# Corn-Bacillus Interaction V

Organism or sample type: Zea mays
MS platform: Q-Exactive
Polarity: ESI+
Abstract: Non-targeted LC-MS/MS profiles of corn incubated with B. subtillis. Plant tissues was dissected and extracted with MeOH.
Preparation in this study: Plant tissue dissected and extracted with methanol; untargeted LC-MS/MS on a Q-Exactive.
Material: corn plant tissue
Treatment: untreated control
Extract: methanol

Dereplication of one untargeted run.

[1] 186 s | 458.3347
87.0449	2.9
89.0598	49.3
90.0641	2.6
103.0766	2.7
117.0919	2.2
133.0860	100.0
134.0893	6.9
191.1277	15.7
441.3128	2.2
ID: Ion C21H48NO9+, likely [M+NH4]+ of C21H44O9; structure open.
Annotated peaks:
191.1277 = C9H19O4+
133.0860 = C6H13O3+
89.0598 = C4H9O2+
Chance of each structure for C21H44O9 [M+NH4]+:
CC(CO)OCC(C)OCC(C)OCC(C)OCC(C)OCCOCCOCCO (in silico) 0.09
CC(O)COC(C)COC(C)COC(C)COC(C)COCCOCCOCCO (in silico) 0.04
none of these 0.87

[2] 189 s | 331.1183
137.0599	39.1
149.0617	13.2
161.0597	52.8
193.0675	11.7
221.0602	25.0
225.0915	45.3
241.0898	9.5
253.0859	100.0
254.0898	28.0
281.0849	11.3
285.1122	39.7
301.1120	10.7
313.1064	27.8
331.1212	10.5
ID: Ion C18H19O6+, likely [M+H]+ of C18H18O6; structure open.
Annotated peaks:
331.1212 = precursor
313.1064 = C18H17O5+ (H2O lost)
285.1122 = C17H17O4+ (CH2O2 lost)
253.0859 = C16H13O3+ (C2H6O3 lost)
225.0915 = C15H13O2+
221.0602 = C15H9O2+
161.0597 = C10H9O2+
137.0599 = C8H9O2+
Chance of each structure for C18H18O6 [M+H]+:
Ficusal, COc1cc(C2Oc3c(OC)cc(C=O)cc3C2CO)ccc1O 0.34
COc1cc(O)cc(C2Oc3c(OC)cc(C=O)cc3C2CO)c1 0.05
3,4-bis(4-hydroxy-3-methoxyphenyl)oxolan-2-one, COc1cc(C2COC(=O)C2c2ccc(O)c(OC)c2)ccc1O 0.05
none of these 0.56

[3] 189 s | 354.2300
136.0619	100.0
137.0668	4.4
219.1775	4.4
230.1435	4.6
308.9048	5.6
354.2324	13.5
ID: Unknown.

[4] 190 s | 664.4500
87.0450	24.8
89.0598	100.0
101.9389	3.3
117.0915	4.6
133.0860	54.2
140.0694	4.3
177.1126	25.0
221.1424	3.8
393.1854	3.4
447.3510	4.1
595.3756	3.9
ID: Ion C30H66NO14+, likely [M+NH4]+ of C30H62O14; structure open.
Annotated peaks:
177.1126 = C8H17O4+
133.0860 = C6H13O3+
117.0915 = C6H13O2+
89.0598 = C4H9O2+
87.0450 = C4H7O2+

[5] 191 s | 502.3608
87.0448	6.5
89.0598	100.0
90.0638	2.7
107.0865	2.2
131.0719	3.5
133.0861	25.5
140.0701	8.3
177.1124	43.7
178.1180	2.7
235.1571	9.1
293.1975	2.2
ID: Ion C23H52NO10+, likely [M+NH4]+ of C23H48O10; structure open.
Annotated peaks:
177.1124 = C8H17O4+
133.0861 = C6H13O3+
89.0598 = C4H9O2+
87.0448 = C4H7O2+
Chance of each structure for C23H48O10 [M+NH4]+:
CC(CO)OCC(C)OCC(C)OCC(C)OCC(C)OCCOCCOCCOCCO (in silico) 0.09
CC(O)COC(C)COC(C)COC(C)COC(C)COCCOCCOCCOCCO (in silico) 0.08
none of these 0.83

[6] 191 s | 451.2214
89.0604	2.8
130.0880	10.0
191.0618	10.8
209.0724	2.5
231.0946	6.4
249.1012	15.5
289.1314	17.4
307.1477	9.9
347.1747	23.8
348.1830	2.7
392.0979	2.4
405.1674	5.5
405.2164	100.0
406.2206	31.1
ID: Unknown.

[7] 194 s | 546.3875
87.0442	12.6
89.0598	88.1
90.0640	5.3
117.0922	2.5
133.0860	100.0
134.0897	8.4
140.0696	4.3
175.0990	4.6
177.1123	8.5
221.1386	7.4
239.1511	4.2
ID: Ion C25H56NO11+, likely [M+NH4]+ of C25H52O11; structure open.
Annotated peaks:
221.1386 = C10H21O5+
177.1123 = C8H17O4+
133.0860 = C6H13O3+
89.0598 = C4H9O2+
87.0442 = C4H7O2+
Chance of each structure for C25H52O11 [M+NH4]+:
CC(CO)OCC(C)OCC(C)OCC(C)OCC(C)OCCOCCOCCOCCOCCO (in silico) 0.11
CC(O)COC(C)COC(C)COC(C)COC(C)COCCOCCOCCOCCOCCO (in silico) 0.05
none of these 0.84

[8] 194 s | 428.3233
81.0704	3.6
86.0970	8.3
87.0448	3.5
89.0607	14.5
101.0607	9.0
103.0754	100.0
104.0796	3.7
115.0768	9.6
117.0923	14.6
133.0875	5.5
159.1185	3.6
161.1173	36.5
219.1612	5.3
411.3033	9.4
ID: Ion C20H46NO8+, likely [M+NH4]+ of C20H42O8; structure open.
Annotated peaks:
161.1173 = C8H17O3+
117.0923 = C6H13O2+
115.0768 = C6H11O2+
103.0754 = C5H11O2+
101.0607 = C5H9O2+
89.0607 = C4H9O2+

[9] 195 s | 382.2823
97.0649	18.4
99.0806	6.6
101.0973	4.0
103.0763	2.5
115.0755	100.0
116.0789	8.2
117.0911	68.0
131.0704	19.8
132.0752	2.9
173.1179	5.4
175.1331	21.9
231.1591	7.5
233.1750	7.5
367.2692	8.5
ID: Ion C18H40NO7+, likely [M+NH4]+ of C18H36O7; structure open.
Annotated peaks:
233.1750 = C12H25O4+
175.1331 = C9H19O3+
173.1179 = C9H17O3+
131.0704 = C6H11O3+
117.0911 = C6H13O2+
115.0755 = C6H11O2+
101.0973 = C6H13O+
99.0806 = C6H11O+
97.0649 = C6H9O+
Chance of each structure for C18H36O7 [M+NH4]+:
CC(O)COC(C)COC(C)COC(C)COC(C)COCC1CO1 (in silico) 0.07
CC(O)COC(C)COCC(C)OCC(C)OCC1COC(C)(C)O1 0.04
CC(=O)COCC(C)OCC(C)OCC(C)OCC(C)OCC(C)O (in silico) 0.03
none of these 0.86

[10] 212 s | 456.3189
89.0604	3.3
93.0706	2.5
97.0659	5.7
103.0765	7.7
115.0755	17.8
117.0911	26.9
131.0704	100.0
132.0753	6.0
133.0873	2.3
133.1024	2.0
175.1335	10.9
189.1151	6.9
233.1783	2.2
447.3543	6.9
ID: Ion C21H46NO9+, likely [M+NH4]+ of C21H42O9; structure open. Class: Organooxygen compounds.
Annotated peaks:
175.1335 = C9H19O3+
131.0704 = C6H11O3+
117.0911 = C6H13O2+
115.0755 = C6H11O2+
103.0765 = C5H11O2+
97.0659 = C6H9O+
Chance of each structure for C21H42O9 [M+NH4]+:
CC(O)COC(C)COC(C)COC(C)COC(C)COC(C)COC(C)C(=O)O (in silico) 0.19
CC(O)COC(C)COC(C)COC(C)COC(C)COC(C)COCCC(=O)O 0.08
none of these 0.73

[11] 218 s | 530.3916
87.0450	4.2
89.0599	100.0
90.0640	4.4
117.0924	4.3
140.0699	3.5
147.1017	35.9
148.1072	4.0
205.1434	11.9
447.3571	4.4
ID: Ion C25H56NO10+, likely [M+NH4]+ of C25H52O10; structure open.
Annotated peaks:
205.1434 = C10H21O4+
147.1017 = C7H15O3+
117.0924 = C6H13O2+
89.0599 = C4H9O2+
87.0450 = C4H7O2+
Chance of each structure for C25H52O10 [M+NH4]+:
CC(CO)OCC(C)OCC(C)OCC(C)OCC(C)OCC(C)OCC(C)OCCOCCO (in silico) 0.08
COCC(O)COC(C)COC(C)COC(C)COC(C)COC(C)COC(C)COC(C)CO 0.03
none of these 0.89

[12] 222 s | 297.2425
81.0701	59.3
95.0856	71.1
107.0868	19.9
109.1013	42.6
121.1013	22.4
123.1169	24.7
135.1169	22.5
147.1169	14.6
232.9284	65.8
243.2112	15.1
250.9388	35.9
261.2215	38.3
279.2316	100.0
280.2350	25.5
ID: The ion is C18H33O3+.
Annotated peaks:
279.2316 = C18H31O2+ (H2O lost)
261.2215 = C18H29O+ (2 H2O lost)
243.2112 = C18H27+ (3 H2O lost)
147.1169 = C11H15+
135.1169 = C10H15+
123.1169 = C9H15+
121.1013 = C9H13+
109.1013 = C8H13+
107.0868 = C8H11+
95.0856 = C7H11+
81.0701 = C6H9+

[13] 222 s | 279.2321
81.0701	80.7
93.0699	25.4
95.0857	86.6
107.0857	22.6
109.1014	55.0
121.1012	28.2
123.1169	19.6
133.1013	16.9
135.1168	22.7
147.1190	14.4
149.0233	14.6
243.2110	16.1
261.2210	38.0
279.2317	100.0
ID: The ion is C18H31O2+. Class: Fatty Acyls. Possibly formed in the source.
Annotated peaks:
279.2317 = precursor
261.2210 = C18H29O+ (H2O lost)
243.2110 = C18H27+ (2 H2O lost)
135.1168 = C10H15+
133.1013 = C10H13+
123.1169 = C9H15+
121.1012 = C9H13+
109.1014 = C8H13+
107.0857 = C8H11+
95.0857 = C7H11+
93.0699 = C7H9+
81.0701 = C6H9+

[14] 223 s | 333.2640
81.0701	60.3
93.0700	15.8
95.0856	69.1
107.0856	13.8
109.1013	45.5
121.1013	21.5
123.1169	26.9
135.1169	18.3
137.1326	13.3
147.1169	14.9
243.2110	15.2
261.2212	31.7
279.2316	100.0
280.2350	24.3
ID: Ion C18H37O5+, likely [M+H]+ of C18H36O5; structure open. Class: Fatty Acyls.
Annotated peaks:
279.2316 = C18H31O2+ (3 H2O lost)
261.2212 = C18H29O+ (H8O4 lost)
243.2110 = C18H27+ (H10O5 lost)
147.1169 = C11H15+
137.1326 = C10H17+
135.1169 = C10H15+
123.1169 = C9H15+
121.1013 = C9H13+
109.1013 = C8H13+
107.0856 = C8H11+
95.0856 = C7H11+
93.0700 = C7H9+
81.0701 = C6H9+

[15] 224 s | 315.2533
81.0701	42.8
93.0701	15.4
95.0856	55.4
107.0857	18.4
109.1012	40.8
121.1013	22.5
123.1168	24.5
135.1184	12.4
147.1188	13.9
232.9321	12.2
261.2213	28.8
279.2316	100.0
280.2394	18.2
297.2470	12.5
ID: Ion C18H35O4+, likely [M+H]+ of C18H34O4; structure open.
Annotated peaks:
279.2316 = C18H31O2+ (2 H2O lost)
261.2213 = C18H29O+ (3 H2O lost)
123.1168 = C9H15+
121.1013 = C9H13+
109.1012 = C8H13+
107.0857 = C8H11+
95.0856 = C7H11+
93.0701 = C7H9+
81.0701 = C6H9+
Chance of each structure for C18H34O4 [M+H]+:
18-hydroxy-(9,10)-epoxy-octadecanoate, O=C(O)CCCCCCCC1OC1CCCCCCCCO 0.10
none of these 0.90

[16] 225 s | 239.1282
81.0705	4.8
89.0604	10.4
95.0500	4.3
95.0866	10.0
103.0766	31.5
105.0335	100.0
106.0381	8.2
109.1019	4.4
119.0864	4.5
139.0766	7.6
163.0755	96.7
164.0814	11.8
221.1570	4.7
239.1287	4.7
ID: Ion C13H19O4+, likely [M+H]+ of C13H18O4; structure open.
Annotated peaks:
239.1287 = precursor
163.0755 = C10H11O2+ (C3H8O2 lost)
139.0766 = C8H11O2+
119.0864 = C9H11+
109.1019 = C8H13+
105.0335 = C7H5O+
103.0766 = C5H11O2+
95.0866 = C7H11+
95.0500 = C6H7O+
89.0604 = C4H9O2+
81.0705 = C6H9+
Chance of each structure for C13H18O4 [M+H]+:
1-(2-hydroxypropoxy)propan-2-yl benzoate, CC(O)COCC(C)OC(=O)c1ccccc1 0.19
1-(1-hydroxypropan-2-yloxy)propan-2-yl benzoate, CC(CO)OCC(C)OC(=O)c1ccccc1 0.09
2-(2-hydroxypropoxy)propyl benzoate, CC(O)COC(C)COC(=O)c1ccccc1 0.08
3-(3-hydroxypropoxy)propyl benzoate, O=C(OCCCOCCCO)c1ccccc1 0.06
2-(1-hydroxypropan-2-yloxy)propyl benzoate, CC(CO)OC(C)COC(=O)c1ccccc1 0.04
none of these 0.54

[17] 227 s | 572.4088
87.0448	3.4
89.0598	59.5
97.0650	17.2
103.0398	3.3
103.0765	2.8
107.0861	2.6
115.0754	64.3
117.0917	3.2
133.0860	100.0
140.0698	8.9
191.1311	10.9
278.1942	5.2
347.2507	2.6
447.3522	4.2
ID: No annotation.

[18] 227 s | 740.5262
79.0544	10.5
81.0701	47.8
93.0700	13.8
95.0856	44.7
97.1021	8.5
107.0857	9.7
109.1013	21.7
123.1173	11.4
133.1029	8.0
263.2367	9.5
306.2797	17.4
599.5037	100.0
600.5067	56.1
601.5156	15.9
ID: [M+H]+ of PE 36:4, C41H74NO8P (rule-based lipid annotation). Sum composition; the individual chains are not resolved.
Annotated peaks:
599.5037 = C39H67O4+
306.2797 = C20H36NO+
263.2367 = C18H31O+
123.1173 = C9H15+
109.1013 = C8H13+
107.0857 = C8H11+
97.1021 = C7H13+
95.0856 = C7H11+
93.0700 = C7H9+
81.0701 = C6H9+
79.0544 = C6H7+

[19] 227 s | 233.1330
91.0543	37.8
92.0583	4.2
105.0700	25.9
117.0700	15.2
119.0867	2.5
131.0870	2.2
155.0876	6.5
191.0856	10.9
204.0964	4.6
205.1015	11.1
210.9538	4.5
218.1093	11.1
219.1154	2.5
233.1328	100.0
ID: The ion is C18H17+.
Annotated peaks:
233.1328 = precursor
205.1015 = C16H13+ (C2H4 lost)
191.0856 = C15H11+ (C3H6 lost)
119.0867 = C9H11+
117.0700 = C9H9+
105.0700 = C8H9+
91.0543 = C7H7+

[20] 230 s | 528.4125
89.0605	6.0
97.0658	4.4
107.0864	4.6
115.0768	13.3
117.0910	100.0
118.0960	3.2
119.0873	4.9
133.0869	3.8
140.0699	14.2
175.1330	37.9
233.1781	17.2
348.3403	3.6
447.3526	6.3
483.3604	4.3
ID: Ion C26H58NO9+, likely [M+NH4]+ of C26H54O9; structure open.
Annotated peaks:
175.1330 = C9H19O3+
117.0910 = C6H13O2+
115.0768 = C6H11O2+
107.0864 = C8H11+
97.0658 = C6H9O+
89.0605 = C4H9O2+
Chance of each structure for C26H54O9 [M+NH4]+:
CCOC(C)COC(C)COC(C)COC(C)COC(C)COC(C)COC(C)COC(C)CO 0.24
CCOCC(C)OCC(C)OCC(C)OCC(C)OCC(C)OCC(C)OCC(C)OCC(C)O 0.17
none of these 0.59
